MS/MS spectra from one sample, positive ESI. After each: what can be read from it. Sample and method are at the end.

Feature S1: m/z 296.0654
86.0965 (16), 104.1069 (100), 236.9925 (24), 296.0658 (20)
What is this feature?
[M+K]+ of C8H20NO6P: Glycero-3-phosphocholine, C[N+](C)(C)CCOP(=O)([O-])OCC(O)CO. Estimated probability 0.95. Retention 0.3 min.
Chance of each structure for C8H20NO6P [M+K]+: Glycero-3-phosphocholine, C[N+](C)(C)CCOP(=O)([O-])OCC(O)CO, p=95%; other, p=5%
Peak assignments: 86.0965 C5H12N+; 104.1069 C5H14NO+ choline; 236.9925 C5H11KO6P+ from *CCOP(=O)([O-])OCC(O)CO; 296.0658 C8H20KNO6P+ precursor

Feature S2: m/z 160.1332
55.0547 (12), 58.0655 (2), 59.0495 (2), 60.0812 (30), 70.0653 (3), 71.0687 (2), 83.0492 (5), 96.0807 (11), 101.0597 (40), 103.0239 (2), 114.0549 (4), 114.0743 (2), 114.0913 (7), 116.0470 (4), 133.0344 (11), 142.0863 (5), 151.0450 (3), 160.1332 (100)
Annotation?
Composition C8H18NO2+; not identified further. Estimated probability 1.00. Retention 0.3 min.
Peak assignments: 55.0547 C4H7+ loss of C4H11NO2; 58.0655 C3H8N+ loss of C5H10O2; 59.0495 C3H7O+ loss of C5H11NO; 60.0812 C3H10N+ loss of C5H8O2; 70.0653 C4H8N+ loss of C4H10O2; 83.0492 C5H7O+ loss of C3H11NO; 96.0807 C6H10N+ loss of C2H8O2; 101.0597 C5H9O2+ loss of C3H9N; 114.0913 C6H12NO+ loss of C2H6O; 160.1332 C8H18NO2+ precursor

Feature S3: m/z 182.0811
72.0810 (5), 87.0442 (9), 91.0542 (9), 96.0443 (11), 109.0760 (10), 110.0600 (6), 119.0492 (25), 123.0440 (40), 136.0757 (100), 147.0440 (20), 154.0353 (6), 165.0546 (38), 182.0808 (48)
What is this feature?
C9H11NO3, seen as [M+H]+. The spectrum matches Tyrosine, NC(Cc1ccc(O)cc1)C(=O)O (MSI level 2). Retention 0.3 min.
Peak assignments: 91.0542 C7H7+ loss of C2H5NO3; 119.0492 C8H7O+ loss of CH5NO2; 123.0440 C7H7O2+ loss of C2H5NO; 136.0757 C8H10NO+ loss of CH2O2; 147.0440 C9H7O2+ loss of H2O + NH3; 165.0546 C9H9O3+ loss of NH3; 182.0808 C9H12NO3+ precursor

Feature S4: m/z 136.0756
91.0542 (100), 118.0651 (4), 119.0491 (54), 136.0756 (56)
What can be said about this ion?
Composition C8H10NO+; not identified further. Possibly formed in the source. Estimated probability 1.00. Retention 0.4 min.
Peak assignments: 91.0542 C7H7+ loss of CH3NO; 118.0651 C8H8N+ loss of H2O; 119.0491 C8H7O+ loss of NH3; 136.0756 C8H10NO+ precursor

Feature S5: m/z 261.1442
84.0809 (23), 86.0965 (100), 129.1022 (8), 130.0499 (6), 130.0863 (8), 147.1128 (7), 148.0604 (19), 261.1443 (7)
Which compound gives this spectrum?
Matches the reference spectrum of Leu-Glu. Formula C11H20N2O5, ion [M+H]+, structure CC(C)CC(N)C(=O)NC(CCC(=O)O)C(=O)O. Isomers are not excluded. Retention 0.4 min.
Peak assignments: 84.0809 C5H10N+ loss of C6H11NO5; 86.0965 C5H12N+ loss of C6H9NO5; 129.1022 C6H13N2O+ loss of C5H8O4; 130.0499 C5H8NO3+ loss of C6H13NO2; 130.0863 C6H12NO2+ loss of C5H9NO3; 147.1128 C6H15N2O2+ loss of C5H6O3; 148.0604 C5H10NO4+ loss of C6H11NO; 261.1443 C11H21N2O5+ precursor

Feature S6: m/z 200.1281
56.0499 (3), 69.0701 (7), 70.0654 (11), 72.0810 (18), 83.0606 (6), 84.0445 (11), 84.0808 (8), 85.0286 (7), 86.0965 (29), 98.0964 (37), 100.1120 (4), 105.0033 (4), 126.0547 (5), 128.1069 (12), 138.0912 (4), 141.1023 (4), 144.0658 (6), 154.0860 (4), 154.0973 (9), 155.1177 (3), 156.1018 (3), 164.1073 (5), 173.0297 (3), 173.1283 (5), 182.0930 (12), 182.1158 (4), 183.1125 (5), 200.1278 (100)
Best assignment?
Composition C10H18NO3+; not identified further. Estimated probability 1.00. Retention 0.4 min.
Peak assignments: 56.0499 C3H6N+ loss of C7H12O3; 69.0701 C5H9+ loss of C5H9NO3; 70.0654 C4H8N+ loss of C6H10O3; 72.0810 C4H10N+ loss of C6H8O3; 84.0445 C4H6NO+ loss of C6H12O2; 84.0808 C5H10N+ loss of C5H8O3; 85.0286 C4H5O2+ loss of C6H13NO; 86.0965 C5H12N+ loss of C5H6O3; 98.0964 C6H12N+ loss of C4H6O3; 100.1120 C6H14N+ loss of C4H4O3; 126.0547 C6H8NO2+ loss of C4H10O; 128.1069 C7H14NO+ loss of C3H4O2; 138.0912 C8H12NO+ loss of C2H6O2; 144.0658 C6H10NO3+ loss of C4H8; 154.0860 C8H12NO2+ loss of C2H6O; 156.1018 C8H14NO2+ loss of C2H4O; 164.1073 C10H14NO+ loss of 2 H2O; 182.0930 C10H14O3+•; 200.1278 C10H18NO3+ precursor

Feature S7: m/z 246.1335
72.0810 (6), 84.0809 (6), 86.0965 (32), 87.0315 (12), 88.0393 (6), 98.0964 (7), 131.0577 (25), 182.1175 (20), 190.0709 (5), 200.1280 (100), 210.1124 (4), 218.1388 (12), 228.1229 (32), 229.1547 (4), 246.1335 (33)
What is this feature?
Composition C11H20NO5+; not identified further. Likely class: Carboxylic acids and derivatives. Estimated probability 1.00. Retention 0.4 min.
Peak assignments: 72.0810 C4H10N+ loss of C7H10O5; 84.0809 C5H10N+ loss of C6H10O5; 86.0965 C5H12N+ loss of C6H8O5; 88.0393 C3H6NO2+ loss of C8H14O3; 98.0964 C6H12N+ loss of C5H8O5; 182.1175 C10H16NO2+ loss of CH2O2 + H2O; 190.0709 C7H12NO5+ loss of C4H8; 200.1280 C10H18NO3+ loss of CH2O2; 210.1124 C11H16NO3+ loss of 2 H2O; 218.1388 C10H20NO4+ loss of CO; 228.1229 C11H18NO4+ loss of H2O; 246.1335 C11H20NO5+ precursor

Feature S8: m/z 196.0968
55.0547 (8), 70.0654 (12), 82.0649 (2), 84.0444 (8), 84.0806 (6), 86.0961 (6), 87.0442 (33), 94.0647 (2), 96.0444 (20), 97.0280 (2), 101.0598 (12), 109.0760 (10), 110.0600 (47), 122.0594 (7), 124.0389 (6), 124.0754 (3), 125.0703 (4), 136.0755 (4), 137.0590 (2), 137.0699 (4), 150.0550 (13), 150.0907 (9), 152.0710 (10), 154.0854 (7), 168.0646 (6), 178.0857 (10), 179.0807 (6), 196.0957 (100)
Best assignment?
Composition C10H14NO3+; not identified further. Estimated probability 0.99. Retention 0.4 min.
Peak assignments: 55.0547 C4H7+ loss of C6H7NO3; 70.0654 C4H8N+ loss of C6H6O3; 82.0649 C5H8N+ loss of C5H6O3; 84.0444 C4H6NO+ loss of C6H8O2; 84.0806 C5H10N+ loss of C5H4O3; 87.0442 C4H7O2+ loss of C6H7NO; 94.0647 C6H8N+ loss of C4H6O3; 96.0444 C5H6NO+ loss of C5H8O2; 97.0280 C5H5O2+ loss of C5H9NO; 101.0598 C5H9O2+ loss of C5H5NO; 110.0600 C6H8NO+ loss of C4H6O2; 122.0594 C7H8NO+ loss of C3H6O2; 124.0389 C6H6NO2+ loss of C4H8O; 124.0754 C7H10NO+ loss of C3H4O2; 136.0755 C8H10NO+ loss of C2H4O2; 137.0590 C8H9O2+ loss of C2H5NO; 150.0550 C8H8NO2+ loss of C2H6O; 150.0907 C9H12NO+ loss of CH2O2; 152.0710 C8H10NO2+ loss of C2H4O; 154.0854 C8H12NO2+ loss of C2H2O; 168.0646 C8H10NO3+ loss of C2H4; 178.0857 C10H12NO2+ loss of H2O; 196.0957 C10H14NO3+ precursor

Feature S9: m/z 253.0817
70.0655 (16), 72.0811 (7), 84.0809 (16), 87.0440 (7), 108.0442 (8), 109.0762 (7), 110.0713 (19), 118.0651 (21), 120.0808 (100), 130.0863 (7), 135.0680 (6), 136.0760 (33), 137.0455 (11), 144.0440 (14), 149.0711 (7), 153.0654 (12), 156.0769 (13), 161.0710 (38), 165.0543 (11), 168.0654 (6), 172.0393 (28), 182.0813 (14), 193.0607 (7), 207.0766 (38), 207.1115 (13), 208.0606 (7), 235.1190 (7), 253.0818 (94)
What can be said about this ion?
Ion C11H13N2O5+, likely [M+H]+ of C11H12N2O5; structure open. Estimated probability 0.90. Retention 0.4 min.
Chance of each structure for C11H12N2O5 [M+H]+: NC(=O)C(=O)NC(Cc1ccc(O)cc1)C(=O)O (in silico), p=11%; other, p=89%
Peak assignments: 70.0655 C4H8N+ loss of C7H5NO5; 84.0809 C5H10N+ loss of C6H3NO5; 87.0440 C4H7O2+ loss of C7H6N2O3; 108.0442 C6H6NO+ loss of C5H7NO4; 109.0762 C6H9N2+ loss of C5H4O5; 118.0651 C8H8N+ loss of C3H5NO5; 120.0808 C8H10N+ loss of C3H3NO5; 136.0760 C8H10NO+ loss of C3H3NO4; 137.0455 C4H9O5+ loss of C7H4N2; 144.0440 C9H6NO+ loss of C2H7NO4; 149.0711 C8H9N2O+ loss of C3H4O4; 153.0654 C7H9N2O2+ loss of C4H4O3; 161.0710 C9H9N2O+ loss of C2H4O4; 165.0543 C9H9O3+ loss of C2H4N2O2; 168.0654 C8H10NO3+ loss of C3H3NO2; 172.0393 C10H6NO2+ loss of CH7NO3; 182.0813 C9H12NO3+ loss of C2HNO2; 193.0607 C9H9N2O3+ loss of C2H4O2; 207.0766 C10H11N2O3+ loss of CH2O2; 208.0606 C10H10NO4+ loss of CH3NO; 253.0818 C11H13N2O5+ precursor

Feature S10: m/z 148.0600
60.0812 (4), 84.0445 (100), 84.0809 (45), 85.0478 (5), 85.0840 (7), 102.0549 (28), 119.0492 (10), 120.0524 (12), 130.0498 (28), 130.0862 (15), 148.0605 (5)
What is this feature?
Formula C5H9NO4, ion [M+H]+. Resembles glutamic acid (O=C(O)CCC(N)C(=O)O) but not peak for peak; possibly an isomer. Possibly an in-source product of S5. Retention 0.4 min.
Peak assignments: 84.0445 C4H6NO+ loss of CH2O2 + H2O; 102.0549 C4H8NO2+ loss of CH2O2; 130.0498 C5H8NO3+ loss of H2O; 148.0605 C5H10NO4+ precursor

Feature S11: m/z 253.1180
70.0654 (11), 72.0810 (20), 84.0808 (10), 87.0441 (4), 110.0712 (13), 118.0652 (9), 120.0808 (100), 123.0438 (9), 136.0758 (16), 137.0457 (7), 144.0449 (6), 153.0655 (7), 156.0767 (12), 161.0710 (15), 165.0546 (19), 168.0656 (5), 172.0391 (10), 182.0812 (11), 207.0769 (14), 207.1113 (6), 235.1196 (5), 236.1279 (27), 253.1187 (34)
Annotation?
Best ion formula, uncertain: C12H17N2O4+. Estimated probability 0.69. Retention 0.4 min.
Chance of each structure for C12H16N2O4 [M+H]+: CC(N)C(=O)NC(Cc1ccc(O)cc1)C(=O)O, p=8%; H-Beta-Ala-Tyr-OH, NCCC(=O)NC(Cc1ccc(O)cc1)C(=O)O, p=4%; other, p=88%
Peak assignments: 70.0654 C4H8N+ loss of C8H9NO4; 72.0810 C4H10N+ loss of C8H7NO4; 84.0808 C5H10N+ loss of C7H7NO4; 87.0441 C4H7O2+ loss of C8H10N2O2; 118.0652 C8H8N+ loss of C4H9NO4; 120.0808 C8H10N+ loss of C4H7NO4; 123.0438 C7H7O2+ loss of C5H10N2O2; 136.0758 C8H10NO+ loss of C4H7NO3; 144.0449 C9H6NO+ loss of C3H11NO3; 153.0655 C7H9N2O2+ loss of C5H8O2; 161.0710 C9H9N2O+ loss of C3H8O3; 165.0546 C9H9O3+ loss of C3H8N2O; 168.0656 C8H10NO3+ loss of C4H7NO; 172.0391 C10H6NO2+ loss of C2H11NO2; 182.0812 C9H12NO3+ loss of C3H5NO; 207.0769 C10H11N2O3+ loss of C2H6O; 253.1187 C12H17N2O4+ precursor

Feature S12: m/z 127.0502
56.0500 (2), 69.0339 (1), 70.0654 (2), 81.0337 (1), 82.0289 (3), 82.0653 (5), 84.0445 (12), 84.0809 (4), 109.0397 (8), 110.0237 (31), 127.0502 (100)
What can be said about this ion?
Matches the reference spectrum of Thymine. Formula C5H6N2O2, ion [M+H]+, structure Cc1cnc(O)nc1O. Retention 0.5 min.
Peak assignments: 56.0500 C3H6N+ loss of C2HNO2; 82.0289 C4H4NO+ loss of CH3NO; 84.0445 C4H6NO+ loss of HNCO; 109.0397 C5H5N2O+ loss of H2O; 110.0237 C5H4NO2+ loss of NH3; 127.0502 C5H7N2O2+ precursor

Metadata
Organism or sample type: Mus musculus
Instrument: Q Exactive
Social defeat: SD
Latitude and longitude as deposited: 40.10 N, 107.25 W
Strain: C57BL/6N
Material: feces
Treatment: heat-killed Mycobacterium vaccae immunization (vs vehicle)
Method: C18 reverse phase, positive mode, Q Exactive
Time: day 48
Setting: chronic disruption of rhythms
Data set: ONR Primary - Stool
